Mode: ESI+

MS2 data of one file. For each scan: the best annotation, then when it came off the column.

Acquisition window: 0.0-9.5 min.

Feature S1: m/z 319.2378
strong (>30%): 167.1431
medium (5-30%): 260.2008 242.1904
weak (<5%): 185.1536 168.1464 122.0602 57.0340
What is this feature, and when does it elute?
C19H31N2O2+ fits the precursor and fragments; [M+H]+ of C19H30N2O2. Structure not assigned. Observed at 5.79 min.
Fragment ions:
  57.0340: C3H5O+
  122.0602: C7H8NO+
  167.1431: C11H19O+
  185.1536: C11H21O2+
  242.1904: C17H24N+ (loss of C2H7NO2)
  260.2008: C17H26NO+ (loss of C2H5NO)

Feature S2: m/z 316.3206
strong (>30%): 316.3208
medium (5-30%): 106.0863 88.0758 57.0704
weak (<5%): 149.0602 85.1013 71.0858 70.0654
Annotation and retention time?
Ion formula C19H42NO2+; adduct and structure open. Observed at 5.93 min.
Fragment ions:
  57.0704: C4H9+
  71.0858: C5H11+
  85.1013: C6H13+
  316.3208: C19H42NO2+ precursor

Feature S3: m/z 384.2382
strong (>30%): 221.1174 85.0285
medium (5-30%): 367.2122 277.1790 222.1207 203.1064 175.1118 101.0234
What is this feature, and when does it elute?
Tentative composition C20H34NO6+. Observed at 5.83 min.
Fragment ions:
  85.0285: C4H5O2+
  101.0234: C4H5O3+
  175.1118: C12H15O+
  203.1064: C13H15O2+
  221.1174: C13H17O3+
  277.1790: C17H25O3+
  367.2122: C20H31O6+ (loss of NH3)

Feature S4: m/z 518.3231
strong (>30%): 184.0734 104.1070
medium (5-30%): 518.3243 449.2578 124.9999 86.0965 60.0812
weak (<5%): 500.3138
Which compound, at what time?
Level 3: LPC 18:3 | C26H48NO7P | [M+H]+. Observed at 5.77 min.
Fragment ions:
  60.0812: C3H10N+
  86.0965: C5H12N+
  104.1070: C5H14NO+
  124.9999: C2H6O4P+
  184.0734: C5H15NO4P+
  500.3138: C26H47NO6P+ (loss of H2O)
  518.3243: C26H49NO7P+ precursor

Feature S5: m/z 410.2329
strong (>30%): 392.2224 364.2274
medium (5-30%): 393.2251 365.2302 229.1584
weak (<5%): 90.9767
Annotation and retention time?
Likely formula C25H31NO4 ([M+H]+, ion C25H32NO4+). Observed at 6.12 min.
Fragment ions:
  229.1584: C16H21O+
  364.2274: C24H30NO2+ (loss of CH2O2)
  392.2224: C25H30NO3+ (loss of H2O)

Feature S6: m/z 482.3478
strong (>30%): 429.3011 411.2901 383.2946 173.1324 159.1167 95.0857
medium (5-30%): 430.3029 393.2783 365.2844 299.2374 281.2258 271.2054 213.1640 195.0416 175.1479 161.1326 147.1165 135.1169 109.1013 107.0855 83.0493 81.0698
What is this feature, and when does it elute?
Likely formula C27H44O6 ([M+NH4]+, ion C27H48NO6+). Observed at 4.87 min.
Fragment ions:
  81.0698: C6H9+
  83.0493: C5H7O+
  95.0857: C7H11+
  107.0855: C8H11+
  109.1013: C8H13+
  135.1169: C10H15+
  147.1165: C11H15+
  159.1167: C12H15+
  161.1326: C12H17+
  173.1324: C13H17+
  175.1479: C13H19+
  213.1640: C16H21+
  365.2844: C26H37O+
  383.2946: C26H39O2+ (loss of CH9NO4)
  393.2783: C27H37O2+ (loss of H11NO4)
  411.2901: C27H39O3+ (loss of H9NO3)
  429.3011: C27H41O4+ (loss of 2 H2O + NH3)

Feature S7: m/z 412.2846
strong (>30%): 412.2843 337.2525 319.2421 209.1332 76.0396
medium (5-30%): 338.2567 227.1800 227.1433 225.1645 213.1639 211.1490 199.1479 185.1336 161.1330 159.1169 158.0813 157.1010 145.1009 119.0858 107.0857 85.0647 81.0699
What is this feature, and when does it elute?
Ion formula C26H38NO3+; adduct and structure open. Observed at 4.52 min.
Fragment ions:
  76.0396: C2H6NO2+
  81.0699: C6H9+
  85.0647: C5H9O+
  107.0857: C8H11+
  119.0858: C9H11+
  145.1009: C11H13+
  157.1010: C12H13+
  158.0813: C7H12NO3+
  159.1169: C12H15+
  161.1330: C12H17+
  199.1479: C15H19+
  209.1332: C16H17+
  211.1490: C16H19+
  213.1639: C16H21+
  225.1645: C17H21+
  227.1433: C16H19O+
  227.1800: C17H23+
  319.2421: C24H31+ (loss of C2H7NO3)
  337.2525: C24H33O+ (loss of C2H5NO2)
  412.2843: C26H38NO3+ precursor

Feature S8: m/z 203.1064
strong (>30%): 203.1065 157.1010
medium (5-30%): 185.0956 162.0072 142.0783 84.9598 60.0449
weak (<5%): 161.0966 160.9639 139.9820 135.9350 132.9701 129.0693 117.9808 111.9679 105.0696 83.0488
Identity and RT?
Ion formula C13H15O2+; adduct and structure open. Observed at 5.14 min.
Fragment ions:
  83.0488: C5H7O+
  105.0696: C8H9+ (loss of C5H6O2)
  129.0693: C10H9+ (loss of C3H6O2)
  142.0783: C11H10+•
  157.1010: C12H13+ (loss of CH2O2)
  161.0966: C11H13O+ (loss of C2H2O)
  185.0956: C13H13O+ (loss of H2O)
  203.1065: C13H15O2+ precursor
Possible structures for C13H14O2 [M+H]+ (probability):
  Incrustoporin, CCC1C=C(c2ccc(C)cc2)C(=O)O1: 0.05
  CC1=C(C)C(c2ccc(C)cc2)OC1=O (in silico): 0.05
  other: 0.90

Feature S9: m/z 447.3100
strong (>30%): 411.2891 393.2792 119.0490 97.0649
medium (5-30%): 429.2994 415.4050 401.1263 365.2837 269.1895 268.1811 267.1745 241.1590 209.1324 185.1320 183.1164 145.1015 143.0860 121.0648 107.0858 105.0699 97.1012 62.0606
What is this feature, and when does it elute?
Ion formula C27H43O5+; adduct and structure open. Observed at 5.37 min.
Fragment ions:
  97.0649: C6H9O+
  97.1012: C7H13+
  105.0699: C8H9+
  107.0858: C8H11+
  119.0490: C8H7O+
  121.0648: C8H9O+
  143.0860: C11H11+
  145.1015: C11H13+
  183.1164: C14H15+
  185.1320: C14H17+
  209.1324: C16H17+
  241.1590: C17H21O+
  269.1895: C19H25O+
  365.2837: C26H37O+ (loss of CH6O4)
  393.2792: C27H37O2+ (loss of 3 H2O)
  411.2891: C27H39O3+ (loss of 2 H2O)
  429.2994: C27H41O4+ (loss of H2O)

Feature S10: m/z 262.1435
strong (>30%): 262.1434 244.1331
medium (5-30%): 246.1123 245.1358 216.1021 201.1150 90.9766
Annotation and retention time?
Likely formula C15H19NO3 ([M+H]+, ion C15H20NO3+). Observed at 5.76 min.
Fragment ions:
  201.1150: C13H15NO+•
  216.1021: C13H14NO2+ (loss of C2H6O)
  244.1331: C15H18NO2+ (loss of H2O)
  246.1123: C14H16NO3+ (loss of CH4)
  262.1434: C15H20NO3+ precursor
Possible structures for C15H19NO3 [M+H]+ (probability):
  CCN(CC)c1ccc2c(C)c(CO)c(=O)oc2c1: 0.36
  other: 0.64

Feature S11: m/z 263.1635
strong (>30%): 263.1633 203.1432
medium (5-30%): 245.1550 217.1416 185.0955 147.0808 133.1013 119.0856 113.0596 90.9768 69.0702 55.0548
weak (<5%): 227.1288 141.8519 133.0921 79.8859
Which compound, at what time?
Ion formula C16H23O3+; adduct and structure open. Observed at 5.19 min.
Fragment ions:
  55.0548: C4H7+
  69.0702: C5H9+
  113.0596: C6H9O2+
  119.0856: C9H11+
  133.1013: C10H13+
  147.0808: C10H11O+
  185.0955: C13H13O+ (loss of C3H10O2)
  203.1432: C14H19O+ (loss of C2H4O2)
  263.1633: C16H23O3+ precursor

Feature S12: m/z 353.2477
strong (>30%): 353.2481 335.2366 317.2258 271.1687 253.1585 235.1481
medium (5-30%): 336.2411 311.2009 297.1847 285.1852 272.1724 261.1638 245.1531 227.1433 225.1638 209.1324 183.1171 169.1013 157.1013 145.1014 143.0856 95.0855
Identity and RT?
Ion formula C24H33O2+; adduct and structure open. Observed at 4.62 min.
Fragment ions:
  95.0855: C7H11+
  143.0856: C11H11+
  145.1014: C11H13+
  157.1013: C12H13+
  169.1013: C13H13+
  183.1171: C14H15+
  209.1324: C16H17+
  225.1638: C17H21+
  227.1433: C16H19O+
  235.1481: C18H19+
  245.1531: C16H21O2+
  253.1585: C18H21O+
  271.1687: C18H23O2+ (loss of C6H10)
  285.1852: C19H25O2+ (loss of C5H8)
  297.1847: C20H25O2+ (loss of C4H8)
  311.2009: C21H27O2+ (loss of C3H6)
  317.2258: C24H29+ (loss of 2 H2O)
  335.2366: C24H31O+ (loss of H2O)
  353.2481: C24H33O2+ precursor

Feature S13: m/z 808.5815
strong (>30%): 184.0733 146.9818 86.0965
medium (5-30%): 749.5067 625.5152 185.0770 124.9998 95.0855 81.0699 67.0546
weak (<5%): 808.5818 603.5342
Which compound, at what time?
Tentative composition C44H84NNaO8P+. Observed at 6.17 min.
Fragment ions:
  67.0546: C5H7+
  81.0699: C6H9+
  86.0965: C5H12N+
  95.0855: C7H11+
  146.9818: C2H5NaO4P+
  749.5067: C41H75NaO8P+ (loss of C3H9N)
  808.5818: C44H84NNaO8P+ precursor

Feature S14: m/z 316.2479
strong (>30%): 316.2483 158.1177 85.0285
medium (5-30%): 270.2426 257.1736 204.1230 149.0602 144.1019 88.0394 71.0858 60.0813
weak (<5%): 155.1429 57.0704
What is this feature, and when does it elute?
Fragments are those of a acylcarnitine. Mass fits CAR 10:0, C17H33NO4, as [M+H]+. Observed at 4.68 min.
Fragment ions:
  57.0704: C4H9+
  60.0813: C3H10N+
  71.0858: C5H11+
  85.0285: C4H5O2+
  88.0394: C3H6NO2+
  144.1019: C7H14NO2+
  149.0602: C9H9O2+
  155.1429: C10H19O+
  158.1177: C8H16NO2+
  204.1230: C9H18NO4+
  270.2426: C16H32NO2+ (loss of CH2O2)
  316.2483: C17H34NO4+ precursor

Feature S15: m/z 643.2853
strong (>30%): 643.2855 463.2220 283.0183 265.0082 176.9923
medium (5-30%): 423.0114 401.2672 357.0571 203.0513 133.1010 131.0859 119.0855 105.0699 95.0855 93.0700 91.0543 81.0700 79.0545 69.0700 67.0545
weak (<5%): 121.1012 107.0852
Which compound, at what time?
[M+Na]+ of LPI 20:4, C29H49O12P. Observed at 5.92 min.
Fragment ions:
  67.0545: C5H7+
  69.0700: C5H9+
  79.0545: C6H7+
  81.0700: C6H9+
  91.0543: C7H7+
  93.0700: C7H9+
  95.0855: C7H11+
  105.0699: C8H9+
  107.0852: C8H11+
  119.0855: C9H11+
  121.1012: C9H13+
  131.0859: C10H11+
  133.1010: C10H13+
  176.9923: C3H7NaO5P+
  265.0082: C6H11NaO8P+
  283.0183: C6H13NaO9P+
  463.2220: C23H37NaO6P+
  643.2855: C29H49NaO12P+ precursor

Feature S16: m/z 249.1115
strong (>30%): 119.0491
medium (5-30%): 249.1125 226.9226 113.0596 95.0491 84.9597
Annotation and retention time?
Ion formula C14H17O4+; adduct and structure open. Likely class: Benzene and substituted derivatives. Observed at 5.38 min.
Fragment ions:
  95.0491: C6H7O+
  113.0596: C6H9O2+
  119.0491: C8H7O+
  249.1125: C14H17O4+ precursor

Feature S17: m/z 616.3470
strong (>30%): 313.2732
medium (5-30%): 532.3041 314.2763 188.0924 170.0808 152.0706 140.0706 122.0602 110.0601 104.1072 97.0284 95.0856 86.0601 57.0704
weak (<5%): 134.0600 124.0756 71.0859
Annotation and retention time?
Likely formula C27H54NO12P ([M+H]+, ion C27H55NO12P+). Likely class: Glycerophospholipids. Observed at 6.04 min.
Fragment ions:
  57.0704: C4H9+
  71.0859: C5H11+
  86.0601: C4H8NO+
  95.0856: C7H11+
  97.0284: C5H5O2+
  104.1072: C5H14NO+
  110.0601: C6H8NO+
  122.0602: C7H8NO+
  124.0756: C7H10NO+
  134.0600: C8H8NO+
  140.0706: C7H10NO2+
  152.0706: C8H10NO2+
  170.0808: C8H12NO3+
  188.0924: C8H14NO4+
  313.2732: C19H37O3+
  532.3041: C26H47NO8P+ (loss of CH8O4)

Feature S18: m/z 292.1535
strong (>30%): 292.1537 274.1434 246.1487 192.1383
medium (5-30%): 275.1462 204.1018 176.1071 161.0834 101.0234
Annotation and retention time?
Likely formula C16H21NO4 ([M+H]+, ion C16H22NO4+). Observed at 5.03 min.
Fragment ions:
  101.0234: C4H5O3+
  176.1071: C11H14NO+
  192.1383: C12H18NO+
  204.1018: C12H14NO2+ (loss of C4H8O2)
  246.1487: C15H20NO2+ (loss of CH2O2)
  274.1434: C16H20NO3+ (loss of H2O)
  292.1537: C16H22NO4+ precursor

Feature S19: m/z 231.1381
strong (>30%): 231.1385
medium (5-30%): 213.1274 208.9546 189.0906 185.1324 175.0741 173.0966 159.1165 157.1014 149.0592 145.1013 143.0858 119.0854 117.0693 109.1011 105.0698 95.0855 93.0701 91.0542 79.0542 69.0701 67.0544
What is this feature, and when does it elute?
Ion formula C15H19O2+; adduct and structure open. Observed at 4.60 min.
Fragment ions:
  67.0544: C5H7+
  69.0701: C5H9+
  79.0542: C6H7+
  91.0542: C7H7+
  93.0701: C7H9+
  95.0855: C7H11+
  105.0698: C8H9+
  109.1011: C8H13+
  117.0693: C9H9+
  119.0854: C9H11+
  143.0858: C11H11+ (loss of C4H8O2)
  145.1013: C11H13+ (loss of C4H6O2)
  149.0592: C9H9O2+ (loss of C6H10)
  157.1014: C12H13+ (loss of C3H6O2)
  159.1165: C12H15+ (loss of C3H4O2)
  173.0966: C12H13O+ (loss of C3H6O)
  185.1324: C14H17+ (loss of CH2O2)
  189.0906: C12H13O2+ (loss of C3H6)
  213.1274: C15H17O+ (loss of H2O)
  231.1385: C15H19O2+ precursor
Possible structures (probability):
  Atractylenolide III, C=C1CCCC2(C)CC3(O)OC(=O)C(C)=C3CC12 as [M+H-H2O]+: 0.24
  Atractylenolide I, C=C1CCCC2(C)C=C3OC(=O)C(C)=C3CC12 as [M+H]+: 0.08
  C=C1CCCC2(C)C1CC1=C(C)C(=O)OC1C2O as [M+H-H2O]+: 0.03
  other: 0.65
